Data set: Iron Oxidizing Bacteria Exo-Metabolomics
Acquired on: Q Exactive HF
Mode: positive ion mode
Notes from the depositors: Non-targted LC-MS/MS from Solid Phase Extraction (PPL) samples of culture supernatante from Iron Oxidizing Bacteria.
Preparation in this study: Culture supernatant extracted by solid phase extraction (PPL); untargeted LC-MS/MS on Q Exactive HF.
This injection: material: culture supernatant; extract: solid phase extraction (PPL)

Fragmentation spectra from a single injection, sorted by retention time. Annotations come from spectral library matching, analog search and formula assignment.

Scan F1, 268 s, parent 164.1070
mz=72.0450 height=8 label=C3H6NO+ loss of C7H8; mz=81.9457 height=3; mz=91.0547 height=38 label=C7H7+ loss of C3H7NO; mz=108.0810 height=4 label=C7H10N+ loss of C3H4O; mz=116.9663 height=4; mz=117.9663 height=4; mz=136.0216 height=4; mz=139.9819 height=3; mz=140.9823 height=13; mz=164.1069 height=100 label=C10H14NO+ precursor
Interpretation: Likely formula C10H13NO ([M+H]+, ion C10H14NO+). (p = 0.94)

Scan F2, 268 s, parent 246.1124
mz=158.0962 height=4 label=C11H12N+ loss of C3H4O3; mz=166.9461 height=5; mz=186.0914 height=14 label=C12H12NO+ loss of C2H4O2; mz=194.9406 height=12; mz=205.0595 height=4; mz=212.9512 height=11; mz=218.1176 height=100 label=C13H16NO2+ loss of CO; mz=222.9722 height=5; mz=240.9826 height=10; mz=246.1123 height=41 label=C14H16NO3+ precursor
Interpretation: The ion is C14H16NO3+. (p = 0.98)

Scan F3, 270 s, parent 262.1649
mz=69.0705 height=6 label=C5H9+ loss of C7H15NO5; mz=89.0601 height=2; mz=112.0760 height=18 label=C6H10NO+ loss of C6H14O4; mz=156.1019 height=100 label=C8H14NO2+ loss of C4H10O3; mz=160.0393 height=2; mz=161.0429 height=3; mz=176.0708 height=8; mz=177.0741 height=15; mz=216.1018 height=5; mz=217.1053 height=25
Interpretation: Likely formula C12H23NO5 ([M+H]+, ion C12H24NO5+). (p = 0.96).
Chance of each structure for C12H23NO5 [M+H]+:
  O=C(OCCOCCOCCO)N1CCCCC1 (in silico): 19%
  something else: 81%

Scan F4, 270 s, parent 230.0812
mz=69.0705 height=1; mz=70.0739 height=1; mz=112.0761 height=5; mz=113.0794 height=7; mz=186.0548 height=2; mz=187.0628 height=33 label=C11H9NO2+•; mz=202.0862 height=78 label=C12H12NO2+ loss of CO; mz=212.0709 height=1; mz=215.0581 height=1; mz=230.0812 height=100 label=C13H12NO3+ precursor
Interpretation: Likely formula C13H11NO3 ([M+H]+, ion C13H12NO3+). (p = 0.85)

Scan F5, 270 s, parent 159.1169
mz=55.9350 height=12; mz=91.0546 height=21 label=C7H7+ loss of C5H8; mz=105.0702 height=6 label=C8H9+ loss of C4H6; mz=117.0700 height=42 label=C9H9+ loss of C3H6; mz=119.0857 height=14 label=C9H11+ loss of C3H4; mz=128.9508 height=7; mz=131.0855 height=100 label=C10H11+ loss of C2H4; mz=146.9612 height=7; mz=153.9559 height=4; mz=159.1167 height=66 label=C12H15+ precursor
Interpretation: The ion is C12H15+. (p = 0.97)

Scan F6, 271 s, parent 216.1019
mz=54.0239 height=1; mz=69.0705 height=2; mz=130.0289 height=2; mz=133.0285 height=13 label=C8H5O2+ loss of C5H9N; mz=148.0392 height=4 label=C8H6NO2+ loss of C5H8; mz=160.0392 height=62 label=C9H6NO2+ loss of C4H8; mz=216.1018 height=100 label=C13H14NO2+ precursor
Interpretation: The ion is C13H14NO2+. Class: Isoindoles and derivatives. (p = 0.99).
Chance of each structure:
  2-pent-4-enylisoindole-1,3-dione, C=CCCCN1C(=O)c2ccccc2C1=O as [M+H]+: 14%
  2-(piperidine-1-carbonyl)benzoic acid, O=C(O)c1ccccc1C(=O)N1CCCCC1 as [M+H-H2O]+: 12%
  2-(3-methylbut-2-enyl)isoindole-1,3-dione, CC(C)=CCN1C(=O)c2ccccc2C1=O as [M+H]+: 3%
  something else: 71%

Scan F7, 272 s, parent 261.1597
mz=133.0284 height=6 label=C8H5O2+ loss of C7H16N2; mz=160.0392 height=16 label=C9H6NO2+ loss of C6H15N; mz=176.0705 height=72 label=C10H10NO2+ loss of C5H11N; mz=216.1018 height=100 label=C13H14NO2+ loss of C2H7N
Interpretation: Likely formula C15H20N2O2 ([M+H]+, ion C15H21N2O2+). (p = 0.98).
Chance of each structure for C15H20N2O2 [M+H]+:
  CN(C)C(=O)c1ccccc1C(=O)N1CCCCC1 (in silico): 22%
  something else: 78%

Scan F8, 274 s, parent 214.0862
mz=55.0185 height=2; mz=144.0806 height=2; mz=158.0965 height=15 label=C11H12N+ loss of C2O2; mz=168.0809 height=5 label=C12H10N+ loss of CH2O2; mz=168.1384 height=6; mz=171.0683 height=2; mz=186.0913 height=100 label=C12H12NO+ loss of CO; mz=196.0762 height=2; mz=196.1333 height=6; mz=214.0862 height=64 label=C13H12NO2+ precursor
Interpretation: The ion is C13H12NO2+. (p = 1.00)

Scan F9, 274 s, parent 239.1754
mz=69.0705 height=3 label=C5H9+ loss of C8H14N2O2; mz=72.0451 height=2; mz=81.0340 height=2; mz=86.0969 height=52 label=C5H12N+ loss of C8H11NO2; mz=112.0759 height=69 label=C6H10NO+ loss of C7H13NO; mz=153.0181 height=4; mz=154.0216 height=6; mz=154.0862 height=15 label=C8H12NO2+ loss of C5H11N; mz=193.1050 height=5; mz=239.1752 height=100 label=C13H23N2O2+ precursor
Interpretation: Likely formula C13H22N2O2 ([M+H]+, ion C13H23N2O2+). (p = 0.96).
Chance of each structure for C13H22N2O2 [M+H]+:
  1,3-di(piperidin-1-yl)propane-1,3-dione, O=C(CC(=O)N1CCCCC1)N1CCCCC1: 51%
  something else: 49%

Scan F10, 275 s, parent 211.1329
mz=67.0549 height=24 label=C5H7+ loss of C7H12O3; mz=69.0705 height=20 label=C5H9+ loss of C7H10O3; mz=81.0340 height=36 label=C5H5O+ loss of C7H14O2; mz=81.0704 height=25 label=C6H9+ loss of C6H10O3; mz=95.0496 height=27 label=C6H7O+ loss of C6H12O2; mz=109.1015 height=15 label=C8H13+ loss of C4H6O3; mz=133.1013 height=19 label=C10H13+ loss of C2H6O3; mz=151.1117 height=86 label=C10H15O+ loss of C2H4O2; mz=165.1274 height=100 label=C11H17O+ loss of CH2O2; mz=211.1322 height=19 label=C12H19O3+ precursor
Interpretation: The ion is C12H19O3+. (p = 1.00)

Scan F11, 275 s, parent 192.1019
mz=106.0654 height=9 label=C7H8N+ loss of C4H6O2; mz=118.0654 height=10 label=C8H8N+ loss of C3H6O2; mz=131.0732 height=16 label=C9H9N+•; mz=134.0965 height=13 label=C9H12N+ loss of C2H2O2; mz=144.0806 height=6 label=C10H10N+ loss of CH4O2; mz=146.0964 height=95 label=C10H12N+ loss of CH2O2; mz=159.0678 height=5; mz=174.0914 height=55 label=C11H12NO+ loss of H2O; mz=174.9526 height=16; mz=192.1018 height=100 label=C11H14NO2+ precursor
Interpretation: The ion is C11H14NO2+. (p = 1.00)

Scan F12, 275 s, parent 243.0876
mz=72.0450 height=11; mz=172.0869 height=26 label=C10H10N3+ loss of C2HNO2; mz=174.1028 height=1; mz=190.0979 height=1; mz=198.0661 height=4 label=C11H8N3O+ loss of CH3NO; mz=200.0817 height=6 label=C11H10N3O+ loss of HNCO; mz=216.0768 height=25 label=C11H10N3O2+ loss of HCN; mz=218.0932 height=1; mz=225.0769 height=1; mz=243.0876 height=100 label=C12H11N4O2+ precursor
Interpretation: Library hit: lumichrome; C12H10N4O2; [M+H]+; Cc1cc2nc3nc(O)nc(O)c3nc2cc1C.

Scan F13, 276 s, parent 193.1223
mz=59.0498 height=14 label=C3H7O+ loss of C9H10O; mz=91.0548 height=25 label=C7H7+ loss of C5H10O2; mz=93.0704 height=10 label=C7H9+ loss of C5H8O2; mz=105.0702 height=41 label=C8H9+ loss of C4H8O2; mz=119.0857 height=19 label=C9H11+ loss of C3H6O2; mz=133.1013 height=100 label=C10H13+ loss of C2H4O2; mz=147.1167 height=26 label=C11H15+ loss of CH2O2; mz=159.0729 height=18; mz=175.1117 height=16 label=C12H15O+ loss of H2O; mz=193.1227 height=27 label=C12H17O2+ precursor
Interpretation: The ion is C12H17O2+. Possibly formed in the source. (p = 1.00)

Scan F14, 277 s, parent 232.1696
mz=97.1015 height=4 label=C7H13+ loss of C8H9NO; mz=107.0859 height=3 label=C8H11+ loss of C7H11NO; mz=108.0811 height=4 label=C7H10N+ loss of C8H12O; mz=125.0963 height=12 label=C8H13O+ loss of C7H9N; mz=134.0601 height=17 label=C8H8NO+ loss of C7H14; mz=148.1121 height=30 label=C10H14N+ loss of C5H8O; mz=174.1274 height=3 label=C12H16N+ loss of C3H6O; mz=176.1070 height=16 label=C11H14NO+ loss of C4H8; mz=214.1590 height=3 label=C15H20N+ loss of H2O; mz=232.1695 height=100 label=C15H22NO+ precursor
Interpretation: The ion is C15H22NO+. (p = 0.97)

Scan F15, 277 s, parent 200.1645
mz=67.0549 height=13 label=C5H7+ loss of C6H15NO2; mz=72.0451 height=5 label=C3H6NO+ loss of C8H16O; mz=95.0861 height=6 label=C7H11+ loss of C4H11NO2; mz=109.1015 height=100 label=C8H13+ loss of C3H9NO2; mz=113.0964 height=3; mz=128.9508 height=4; mz=137.0963 height=6 label=C9H13O+ loss of C2H9NO; mz=146.9616 height=3; mz=173.1173 height=5; mz=200.1644 height=66 label=C11H22NO2+ precursor
Interpretation: The ion is C11H22NO2+. (p = 0.99)

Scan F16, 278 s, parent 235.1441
mz=56.0502 height=3; mz=67.0547 height=2; mz=76.0222 height=2; mz=84.0813 height=23 label=C5H10N+ loss of C8H9NO2; mz=106.0655 height=15 label=C7H8N+ loss of C6H11NO2; mz=110.0601 height=3; mz=128.0707 height=24 label=C6H10NO2+ loss of C7H9N; mz=134.0601 height=100 label=C8H8NO+ loss of C5H11NO; mz=175.0873 height=2; mz=235.1469 height=10 label=C13H19N2O2+ precursor
Interpretation: Likely formula C13H18N2O2 ([M+H]+, ion C13H19N2O2+). Class: Benzene and substituted derivatives. (p = 0.98).
Chance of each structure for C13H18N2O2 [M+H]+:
  CN(C(=O)N1CCC(O)CC1)c1ccccc1 (in silico): 14%
  something else: 86%

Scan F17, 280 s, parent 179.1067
mz=59.0498 height=100 label=C3H7O+ loss of C8H8O; mz=91.0546 height=23 label=C7H7+ loss of C4H8O2; mz=119.0856 height=80 label=C9H11+ loss of C2H4O2; mz=121.0649 height=19 label=C8H9O+ loss of C3H6O; mz=133.0648 height=3; mz=137.0961 height=2; mz=161.0960 height=23 label=C11H13O+ loss of H2O; mz=164.0403 height=2; mz=164.0830 height=3; mz=179.1064 height=64 label=C11H15O2+ precursor
Interpretation: The ion is C11H15O2+. Class: Organooxygen compounds. (p = 1.00)

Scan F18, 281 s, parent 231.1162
mz=69.0705 height=14 label=C5H9+ loss of C5H10N2O2S; mz=72.0450 height=69 label=C3H6NO+ loss of C7H13NOS; mz=86.0970 height=15 label=C5H12N+ loss of C5H7NO2S; mz=112.0760 height=96 label=C6H10NO+ loss of C4H9NOS; mz=118.0323 height=4 label=C4H8NOS+ loss of C6H11NO; mz=136.0430 height=3; mz=146.0271 height=100 label=C5H8NO2S+ loss of C5H11N; mz=158.0635 height=11 label=C7H12NOS+ loss of C3H7NO; mz=186.0583 height=97 label=C8H12NO2S+ loss of C2H7N; mz=231.1164 height=5 label=C10H19N2O2S+ precursor
Interpretation: The ion is C10H19N2O2S+. (p = 0.99)

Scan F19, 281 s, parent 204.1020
mz=87.0268 height=3; mz=106.0655 height=4; mz=108.0811 height=4; mz=134.0601 height=26 label=C8H8NO+ loss of C4H6O; mz=176.1070 height=100 label=C11H14NO+ loss of CO; mz=204.1022 height=23 label=C12H14NO2+ precursor
Interpretation: The ion is C12H14NO2+. Class: Benzene and substituted derivatives. (p = 0.99)

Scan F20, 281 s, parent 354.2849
mz=57.0343 height=8 label=C3H5O+; mz=59.0499 height=100 label=C3H7O+; mz=74.0972 height=11; mz=103.0757 height=4 label=C5H11O2+; mz=117.0912 height=34 label=C6H13O2+; mz=166.9855 height=3; mz=167.9905 height=5; mz=175.1330 height=9 label=C9H19O3+ loss of C8H21NO3; mz=223.0584 height=4; mz=317.9894 height=5
Interpretation: Likely formula C17H36O6 ([M+NH4]+, ion C17H40NO6+). Class: Organooxygen compounds. (p = 0.94).
Chance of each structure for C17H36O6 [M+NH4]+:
  CCOCC(C)OCC(C)OCC(C)OCC(C)OCC(C)O: 46%
  CCOC(C)COC(C)COC(C)COC(C)COC(C)CO: 29%
  something else: 25%

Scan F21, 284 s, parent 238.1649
mz=55.0550 height=11 label=C4H7+ loss of C6H17NO5; mz=57.0706 height=16 label=C4H9+ loss of C6H15NO5; mz=59.0499 height=19 label=C3H7O+ loss of C7H17NO4; mz=87.0447 height=27 label=C4H7O2+ loss of C6H17NO3; mz=89.0603 height=13 label=C4H9O2+ loss of C6H15NO3; mz=101.0966 height=20 label=C6H13O+ loss of C4H11NO4; mz=103.0394 height=85 label=C4H7O3+ loss of C6H17NO2; mz=103.0758 height=100 label=C5H11O2+ loss of C5H13NO3; mz=119.0706 height=31 label=C5H11O3+ loss of C5H13NO2; mz=147.0652 height=8
Interpretation: Likely formula C10H20O5 ([M+NH4]+, ion C10H24NO5+). Class: Carboxylic acids and derivatives. (p = 0.93).
Chance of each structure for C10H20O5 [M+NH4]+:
  2-[2-(2-butoxyethoxy)ethoxy]acetic acid, CCCCOCCOCCOCC(=O)O: 42%
  something else: 58%

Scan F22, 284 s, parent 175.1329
mz=55.0549 height=5 label=C4H7+ loss of C5H12O3; mz=57.0706 height=17 label=C4H9+ loss of C5H10O3; mz=59.0498 height=100 label=C3H7O+ loss of C6H12O2; mz=83.0861 height=1; mz=87.0446 height=17 label=C4H7O2+ loss of C5H12O; mz=89.0602 height=2; mz=101.0965 height=2; mz=103.0757 height=45 label=C5H11O2+ loss of C4H8O
Interpretation: The ion is C9H19O3+. (p = 1.00)

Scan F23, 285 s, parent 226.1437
mz=110.0603 height=11 label=C6H8NO+ loss of C6H12O2; mz=112.0761 height=21 label=C6H10NO+ loss of C6H10O2; mz=113.0793 height=15; mz=134.0607 height=17; mz=140.0704 height=19 label=C7H10NO2+ loss of C5H10O; mz=152.0707 height=47 label=C8H10NO2+ loss of C4H10O; mz=166.1227 height=27 label=C10H16NO+ loss of C2H4O2; mz=180.1379 height=12 label=C11H18NO+ loss of CH2O2; mz=208.1333 height=100 label=C12H18NO2+ loss of H2O; mz=226.1429 height=15 label=C12H20NO3+ precursor
Interpretation: Likely formula C12H19NO3 ([M+H]+, ion C12H20NO3+). (p = 0.92).
Chance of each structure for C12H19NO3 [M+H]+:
  C=CC12CCC(=O)N1C(C(C)(C)C)OC2O: 40%
  3-acetyl-1-butyl-5-hydroxy-4,5-dimethylpyrrol-2-one, CCCCN1C(=O)C(C(C)=O)=C(C)C1(C)O: 10%
  4-acetyl-2-hexyl-3-hydroxy-1,2-dihydropyrrol-5-one, CCCCCCC1NC(=O)C(C(C)=O)=C1O: 6%
  something else: 44%

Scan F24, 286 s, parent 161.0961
mz=91.0547 height=4; mz=105.0703 height=2; mz=118.0417 height=2; mz=119.0857 height=12 label=C9H11+ loss of C2H2O; mz=128.0622 height=2; mz=133.0648 height=100 label=C9H9O+ loss of C2H4; mz=136.0463 height=1; mz=143.0855 height=4; mz=161.0961 height=80 label=C11H13O+ precursor
Interpretation: The ion is C11H13O+. (p = 1.00)

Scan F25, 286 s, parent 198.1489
mz=72.0450 height=100 label=C3H6NO+ loss of C8H14O; mz=79.0548 height=6 label=C6H7+ loss of C5H13NO2; mz=97.1016 height=5 label=C7H13+ loss of C4H7NO2; mz=107.0858 height=24 label=C8H11+ loss of C3H9NO2; mz=114.0915 height=10 label=C6H12NO+ loss of C5H8O; mz=125.0962 height=18 label=C8H13O+ loss of C3H7NO; mz=135.0805 height=12 label=C9H11O+ loss of C2H9NO; mz=153.0910 height=12 label=C9H13O2+ loss of C2H7N; mz=170.1539 height=40 label=C10H20NO+ loss of CO; mz=198.1488 height=36 label=C11H20NO2+ precursor
Interpretation: The ion is C11H20NO2+. (p = 1.00)

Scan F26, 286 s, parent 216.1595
mz=72.0450 height=48 label=C3H6NO+ loss of C8H16O2; mz=97.1016 height=3; mz=107.0859 height=18 label=C8H11+ loss of C3H11NO3; mz=114.0916 height=5 label=C6H12NO+ loss of C5H10O2; mz=125.0963 height=14 label=C8H13O+ loss of C3H9NO2; mz=135.0805 height=13 label=C9H11O+ loss of C2H11NO2; mz=153.0911 height=20 label=C9H13O2+ loss of C2H9NO; mz=170.1539 height=41 label=C10H20NO+ loss of CH2O2; mz=180.1383 height=3; mz=198.1488 height=100 label=C11H20NO2+ loss of H2O
Interpretation: Likely formula C11H21NO3 ([M+H]+, ion C11H22NO3+). Class: Fatty Acyls. (p = 1.00).
Chance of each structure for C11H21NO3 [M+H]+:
  CN(C)C(=O)CCCCCCCC(=O)O (in silico): 22%
  something else: 78%

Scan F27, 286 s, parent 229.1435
mz=57.0706 height=28 label=C4H9+ loss of C8H12O4; mz=81.0341 height=37 label=C5H5O+ loss of C7H16O3; mz=85.1017 height=88 label=C6H13+ loss of C6H8O4; mz=113.0964 height=60 label=C7H13O+ loss of C5H8O3; mz=133.1013 height=20 label=C10H13+ loss of C2H8O4; mz=151.1118 height=50 label=C10H15O+ loss of C2H6O3; mz=165.1274 height=100 label=C11H17O+ loss of CH2O2 + H2O; mz=186.0549 height=25; mz=211.1328 height=75 label=C12H19O3+ loss of H2O; mz=229.1429 height=28 label=C12H21O4+ precursor
Interpretation: Likely formula C12H20O4 ([M+H]+, ion C12H21O4+). (p = 0.86)

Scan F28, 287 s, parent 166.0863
mz=69.0705 height=7 label=C5H9+ loss of C4H3NO2; mz=84.0813 height=3 label=C5H10N+ loss of C4H2O2; mz=98.0240 height=4 label=C4H4NO2+ loss of C5H8; mz=104.0426 height=2; mz=110.0240 height=32 label=C5H4NO2+ loss of C4H8; mz=118.0865 height=3; mz=138.0913 height=2 label=C8H12NO+ loss of CO; mz=142.9672 height=1; mz=148.0218 height=2; mz=166.0862 height=100 label=C9H12NO2+ precursor
Interpretation: The ion is C9H12NO2+. (p = 0.99)

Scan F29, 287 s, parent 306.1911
mz=69.0705 height=6 label=C5H9+; mz=74.0606 height=2; mz=88.0761 height=2; mz=89.0600 height=2; mz=112.0760 height=10 label=C6H10NO+ loss of C8H18O5; mz=122.0813 height=3; mz=145.0648 height=4; mz=156.1020 height=100 label=C8H14NO2+ loss of C6H14O4; mz=232.0184 height=3; mz=258.2430 height=8
Interpretation: Tentative composition C14H28NO6+. (p = 0.77)

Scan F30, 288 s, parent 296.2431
mz=55.0549 height=8 label=C4H7+; mz=57.0706 height=14 label=C4H9+; mz=74.0969 height=22; mz=89.0602 height=100 label=C4H9O2+; mz=101.0967 height=19 label=C6H13O+ loss of C8H21NO4; mz=133.0861 height=31 label=C6H13O3+ loss of C8H21NO2; mz=145.1223 height=13 label=C8H17O2+ loss of C6H17NO3; mz=177.1129 height=7; mz=195.1224 height=16 label=C8H19O5+ loss of C6H15N; mz=251.1865 height=27 label=C12H27O5+ loss of C2H7N
Interpretation: The ion is C14H34NO5+. (p = 0.98)

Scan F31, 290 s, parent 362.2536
mz=67.0546 height=23 label=C5H7+; mz=74.0970 height=80 label=C4H12N+; mz=76.0400 height=100 label=C2H6NO2+; mz=81.0704 height=43 label=C6H9+; mz=95.0860 height=55 label=C7H11+; mz=109.1014 height=49 label=C8H13+; mz=121.1017 height=18 label=C9H13+; mz=218.0540 height=31; mz=233.1901 height=20 label=C16H25O+ loss of C2H11NO5; mz=251.2006 height=40 label=C16H27O2+ loss of C2H9NO4
Interpretation: Likely formula C18H35NO6 ([M+H]+, ion C18H36NO6+). Class: Carboxylic acids and derivatives. (p = 0.94).
Chance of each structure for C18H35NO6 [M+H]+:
  O=C(O)CNC(=O)CCCCCCCC(O)C(O)CCCCCCO (in silico): 16%
  something else: 84%

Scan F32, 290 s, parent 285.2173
mz=72.0449 height=13 label=C3H6NO+; mz=86.0969 height=100 label=C5H12N+ loss of C10H17NO3; mz=114.0553 height=11 label=C5H8NO2+ loss of C10H21NO; mz=137.0595 height=21 label=C8H9O2+ loss of C7H20N2O; mz=172.1330 height=16 label=C9H18NO2+ loss of C6H11NO; mz=182.1178 height=10 label=C10H16NO2+ loss of C5H13NO; mz=212.1645 height=65 label=C12H22NO2+ loss of C3H7NO; mz=222.1483 height=9; mz=267.2071 height=8 label=C15H27N2O2+ loss of H2O; mz=285.2200 height=47 label=C15H29N2O3+ precursor
Interpretation: The ion is C15H29N2O3+. (p = 0.99)

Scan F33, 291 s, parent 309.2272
mz=57.0342 height=11 label=C3H5O+; mz=59.0498 height=100 label=C3H7O+; mz=74.0972 height=3; mz=81.0704 height=4 label=C6H9+; mz=95.0495 height=2; mz=107.0856 height=3; mz=109.0649 height=2; mz=117.0911 height=8 label=C6H13O2+ loss of C9H20O4; mz=123.0805 height=3; mz=222.0009 height=3
Interpretation: Likely formula C15H32O6 ([M+H]+, ion C15H33O6+). Class: Organooxygen compounds. (p = 0.97).
Chance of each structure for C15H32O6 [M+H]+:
  PPG (5), CC(O)COC(C)COC(C)COC(C)COC(C)CO: 28%
  CC(O)COCC(C)OC(C)COCC(C)OC(C)CO: 8%
  CC(O)COC(C)COCC(C)OCC(C)OCC(C)O: 4%
  OCCCOCCCOCCCOCCCOCCCO: 3%
  something else: 57%

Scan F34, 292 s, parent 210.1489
mz=69.0705 height=17 label=C5H9+ loss of C7H11NO2; mz=84.0813 height=7 label=C5H10N+ loss of C7H10O2; mz=86.0969 height=64 label=C5H12N+ loss of C7H8O2; mz=97.0652 height=3; mz=112.0760 height=50 label=C6H10NO+ loss of C6H10O; mz=125.0599 height=9 label=C7H9O2+ loss of C5H11N; mz=166.1590 height=2; mz=168.1383 height=8 label=C10H18NO+ loss of C2H2O; mz=182.1539 height=100 label=C11H20NO+ loss of CO; mz=210.1488 height=74 label=C12H20NO2+ precursor
Interpretation: The ion is C12H20NO2+. (p = 1.00)

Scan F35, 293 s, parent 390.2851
mz=71.0499 height=17 label=C4H7O+; mz=72.0450 height=34 label=C3H6NO+; mz=74.0970 height=56 label=C4H12N+; mz=95.0494 height=15 label=C6H7O+; mz=109.0652 height=100 label=C7H9O+; mz=123.0807 height=54 label=C8H11O+; mz=210.1847 height=31; mz=291.1950 height=21; mz=318.2417 height=23; mz=336.2543 height=23 label=C20H34NO3+ loss of 3 H2O
Interpretation: Likely formula C20H39NO6 ([M+H]+, ion C20H40NO6+). (p = 0.93)

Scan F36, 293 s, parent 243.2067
mz=72.0450 height=18 label=C3H6NO+ loss of C10H21NO; mz=107.0859 height=11 label=C8H11+ loss of C5H16N2O2; mz=114.0915 height=2; mz=125.0963 height=9 label=C8H13O+ loss of C5H14N2O; mz=135.0806 height=9; mz=153.0911 height=15; mz=170.1540 height=26 label=C10H20NO+ loss of C3H7NO; mz=180.1382 height=3; mz=198.1489 height=100 label=C11H20NO2+ loss of C2H7N; mz=243.2068 height=49 label=C13H27N2O2+ precursor
Interpretation: Likely formula C13H26N2O2 ([M+H]+, ion C13H27N2O2+). Class: Fatty Acyls. (p = 0.96).
Chance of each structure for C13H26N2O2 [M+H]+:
  N,N,N',N'-tetramethylnonanediamide, CN(C)C(=O)CCCCCCCC(=O)N(C)C: 41%
  something else: 59%

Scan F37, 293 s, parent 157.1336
mz=69.0705 height=17 label=C5H9+ loss of C3H8N2O; mz=72.0450 height=83 label=C3H6NO+ loss of C5H11N; mz=84.0813 height=1; mz=112.0760 height=100 label=C6H10NO+ loss of C2H7N; mz=115.9644 height=2; mz=123.0030 height=1; mz=132.0081 height=1; mz=134.0093 height=8; mz=143.0145 height=5; mz=157.1335 height=12 label=C8H17N2O+ precursor
Interpretation: Likely formula C8H16N2O ([M+H]+, ion C8H17N2O+). (p = 0.96).
Chance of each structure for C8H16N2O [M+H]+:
  N,N-dimethylpiperidine-1-carboxamide, CN(C)C(=O)N1CCCCC1: 43%
  something else: 57%

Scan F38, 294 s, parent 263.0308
mz=84.0449 height=12 label=C4H6NO+ loss of C8H5NS2; mz=96.0448 height=33 label=C5H6NO+ loss of C7H5NS2; mz=128.0167 height=8 label=C5H6NOS+ loss of C7H5NS; mz=136.0217 height=10 label=C7H6NS+ loss of C5H5NOS; mz=148.0216 height=10 label=C8H6NS+ loss of C4H5NOS; mz=167.9937 height=9 label=C7H6NS2+ loss of C5H5NO; mz=194.0095 height=11 label=C9H8NS2+ loss of C3H3NO; mz=209.0202 height=18 label=C9H9N2S2+ loss of C3H2O; mz=221.0202 height=51 label=C10H9N2S2+ loss of C2H2O; mz=263.0307 height=100 label=C12H11N2OS2+ precursor
Interpretation: Likely formula C12H10N2OS2 ([M+H]+, ion C12H11N2OS2+). Class: Benzothiazoles. (p = 0.85)
